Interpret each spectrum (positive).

Spectrum(spectrumId="S1", pepmass=274.1188, z="1+", masses=[55.055, 60.045, 69.070, 70.065, 72.081, 84.045, 84.081, 86.096, 87.100, 91.889, 98.097, 110.071, 120.081, 129.102, 130.065, 131.069, 132.081, 132.102, 136.076, 144.081, 146.060, 159.092, 170.060, 176.074, 184.076, 188.071, 202.087, 256.108], heights=[4, 3, 6, 44, 23, 4, 47, 71, 3, 4, 6, 18, 27, 44, 100, 10, 8, 4, 5, 11, 7, 12, 7, 3, 4, 21, 7, 3], assignment=["", "", "C5H9+", "C4H8N+", "C4H10N+", "C4H6NO+", "C5H10N+", "", "", "", "C6H12N+", "C5H8N3+", "C8H10N+", "", "C9H8N+", "", "C9H10N+", "", "C8H10NO+", "C10H10N+", "C9H8NO+", "C10H11N2+", "C11H8NO+", "", "", "C11H10NO2+ (C3H6N2O lost)", "C12H12NO2+ (C2H4N2O lost)", ""])
ID: Ion formula probably C14H16N3O3+. Observed at 2.0 min.

Spectrum(spectrumId="S2", pepmass=287.1719, z="1+", masses=[57.070, 70.065, 72.081, 84.081, 85.065, 86.096, 87.100, 110.071, 112.087, 116.071, 120.081, 128.082, 129.102, 130.065, 132.102, 143.118, 156.077, 158.092, 174.088, 175.119, 181.134, 185.165, 216.102, 227.139, 228.123, 241.082, 272.092, 287.171], heights=[5, 91, 44, 43, 5, 82, 6, 7, 18, 16, 15, 9, 49, 6, 6, 6, 9, 6, 33, 6, 11, 7, 9, 21, 10, 8, 5, 100], assignment=["C4H9+", "C4H8N+", "C4H10N+", "C5H10N+", "C5H9O+", "C5H12N+", "", "C5H8N3+", "C5H10N3+", "C5H10NO2+", "C8H10N+", "C5H10N3O+", "C6H13N2O+", "C9H8N+", "C6H14NO2+", "C7H15N2O+", "C6H10N3O2+", "C6H12N3O2+", "C6H12N3O3+", "C6H15N4O2+", "C10H17N2O+", "C10H21N2O+", "", "C11H19N2O3+ (CH4N2O lost)", "C11H18NO4+ (CH5N3 lost)", "", "", "precursor"])
ID: C12H23N4O4+; most likely C12H22N4O4 as [M+H]+. No structure assigned. Class: Carboxylic acids and derivatives. Observed at 2.3 min.

Spectrum(spectrumId="S3", pepmass=174.1127, z="1+", masses=[70.065, 72.081, 86.096, 87.100, 100.112, 106.992, 125.003, 128.107, 128.144, 129.111, 130.065, 132.102, 133.106, 146.060, 174.113], heights=[2, 1, 100, 6, 3, 2, 4, 20, 2, 2, 6, 25, 1, 2, 2], assignment=["", "", "C5H12N+ (C3H4O3 lost)", "", "", "", "", "C7H14NO+ (CH2O2 lost)", "", "", "", "C6H14NO2+ (C2H2O lost)", "", "", "precursor"])
ID: C8H16NO3+; most likely C8H15NO3 as [M+H]+. No structure assigned. Class: Carboxylic acids and derivatives. Observed at 2.4 min.
Possible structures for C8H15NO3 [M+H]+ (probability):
  N-acetyl-l-leucine, CC(=O)NC(CC(C)C)C(=O)O: 45%
  N-Acetyl-allo-isoleucine, CCC(C)C(NC(C)=O)C(=O)O: 7%
  N-acetyl-d-norleucine, CCCCC(NC(C)=O)C(=O)O: 6%
  not listed: 42%

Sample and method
Sample origin: Bacteroides uniformis
Acquired on: Q Exactive
Preparation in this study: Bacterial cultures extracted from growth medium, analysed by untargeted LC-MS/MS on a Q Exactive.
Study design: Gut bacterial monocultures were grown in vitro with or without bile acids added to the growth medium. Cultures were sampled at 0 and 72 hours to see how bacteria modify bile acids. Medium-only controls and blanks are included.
Strain: G000154205 | Bacteroides_uniformis_AO9
Treatment: no bile acids (control)
Time: 72 h
Material: bacterial culture
Dataset: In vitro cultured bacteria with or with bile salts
